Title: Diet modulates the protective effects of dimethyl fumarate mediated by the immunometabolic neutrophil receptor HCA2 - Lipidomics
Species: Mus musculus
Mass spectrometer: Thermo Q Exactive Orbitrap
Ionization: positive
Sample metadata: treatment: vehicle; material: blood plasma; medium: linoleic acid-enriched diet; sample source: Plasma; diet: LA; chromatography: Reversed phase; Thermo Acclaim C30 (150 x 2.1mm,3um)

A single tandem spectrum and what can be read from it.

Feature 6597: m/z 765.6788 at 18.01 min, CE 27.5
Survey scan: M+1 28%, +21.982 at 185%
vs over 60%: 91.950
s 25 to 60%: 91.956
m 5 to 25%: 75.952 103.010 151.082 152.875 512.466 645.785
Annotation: Unassigned.
